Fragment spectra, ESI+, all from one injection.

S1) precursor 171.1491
TALL (50-100%) | 58.0660 [C3H8N+] 171.1498 [C9H19N2O+ precursor]
MEDIUM (15-50%) | 72.0453 [C3H6NO+] 89.0717 [C3H9N2O+] 129.1024 [C6H13N2O+]
SHORT (0-15%) | 73.0294 111.0923 [C6H11N2+]
Assignment: Composition C9H19N2O+; not identified further. Observed at 28.5 min.
Ranked candidates for C9H18N2O [M+H]+: 3-Cyclohexyl-1,1-dimethylurea, CN(C)C(=O)NC1CCCCC1 (11%); other (89%)

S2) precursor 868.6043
TALL (50-100%) | 184.0733 683.5996 868.6038 [C46H88NNaO10P+ precursor]
MEDIUM (15-50%) | 81.0706 [C6H9+] 120.9665 207.9991 [C3H8NNaO6P+]
SHORT (0-15%) | 67.0551 [C5H7+] 71.0862 [C5H11+] 85.1019 [C6H13+] 86.0970 [C5H12N+] 95.0863 [C7H11+] 97.1017 [C7H13+] 110.0221 [C3H5NNaO2+] 146.9817 [C2H5NaO4P+] 236.0364 299.0716 480.0653 651.5365 723.7756 818.3897
Assignment: Composition C46H88NNaO10P+; not identified further. This ion alone may not settle the call. Observed at 28.5 min.

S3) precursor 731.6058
TALL (50-100%) | 184.0734
MEDIUM (15-50%) | 731.6066 [C41H84N2O6P+ precursor]
SHORT (0-15%) | 86.0970 [C5H12N+] 125.0002 [C2H6O4P+]
Assignment: [M+H]+ of SM 36:1;O2, C41H83N2O6P (rule-based lipid annotation). Observed at 28.5 min.

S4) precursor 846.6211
TALL (50-100%) | 184.0734 661.6124
MEDIUM (15-50%) | 86.0971 846.6194 [C46H89NO10P+ precursor]
SHORT (0-15%) | 67.0551 [C5H7+] 69.0706 [C5H9+] 71.0862 [C5H11+] 81.0705 [C6H9+] 83.0863 [C6H11+] 85.1019 [C6H13+] 95.0861 [C7H11+] 97.1017 [C7H13+] 109.1019 [C8H13+] 121.1018 [C9H13+] 125.0003 185.0776
Assignment: PS 40:1, C46H88NO10P, [M+H]+; phosphatidylserine by its class-specific fragments. Only the total of carbons and double bonds is known. Observed at 28.5 min.

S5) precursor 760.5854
TALL (50-100%) | 184.0734
MEDIUM (15-50%) | 760.5850 [C42H83NO8P+ precursor]
SHORT (0-15%) | 86.0970 [C5H12N+] 124.9999 [C2H6O4P+]
Assignment: PC 34:1, C42H82NO8P, [M+H]+; phosphatidylcholine by its class-specific fragments. Observed at 28.5 min.

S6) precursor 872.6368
TALL (50-100%) | 184.0734 687.6285 [C45H83O4+]
MEDIUM (15-50%) | 69.0706 [C5H9+]
SHORT (0-15%) | 81.0706 [C6H9+] 83.0861 [C6H11+] 86.0972 95.0859 [C7H11+] 97.1018 [C7H13+] 109.1021 [C8H13+] 125.0004
Assignment: Fragments are those of a phosphatidylserine. Mass fits PS 42:2, C48H90NO10P, as [M+H]+. Observed at 28.5 min.

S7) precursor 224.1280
TALL (50-100%) | 224.1281 [C12H18NO3+ precursor]
MEDIUM (15-50%) | 165.0547 [C9H9O3+]
SHORT (0-15%) | 58.0662 [C3H8N+] 73.0292 [C3H5O2+] 93.0706 [C7H9+] 102.0296 121.0652 [C8H9O+] 209.9644
Assignment: Composition C12H18NO3+; not identified further. Observed at 28.5 min.

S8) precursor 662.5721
TALL (50-100%) | 341.3055 [C21H41O3+]
MEDIUM (15-50%) | 81.0706 [C6H9+] 95.0862 [C7H11+] 287.2373 [C20H31O+] 627.5294 645.5423
SHORT (0-15%) | 57.0709 [C4H9+] 69.0708 [C5H9+] 71.0861 [C5H11+] 83.0862 [C6H11+] 85.1021 [C6H13+] 105.0708 [C8H9+] 109.1016 [C8H13+] 121.1017 [C9H13+] 122.1055 180.9164 184.0734 203.1806 [C15H23+] 204.1881 220.0139 269.2283 [C20H29+] 361.2736
Assignment: Ion formula probably C41H76NO5+. Observed at 28.5 min.

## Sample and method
Organism or sample type: Mus musculus
Instrument: Q Exactive
Extract: chloroform lipid extract, 3x diluted
Genotype: wild type
Material: whole brain
Method: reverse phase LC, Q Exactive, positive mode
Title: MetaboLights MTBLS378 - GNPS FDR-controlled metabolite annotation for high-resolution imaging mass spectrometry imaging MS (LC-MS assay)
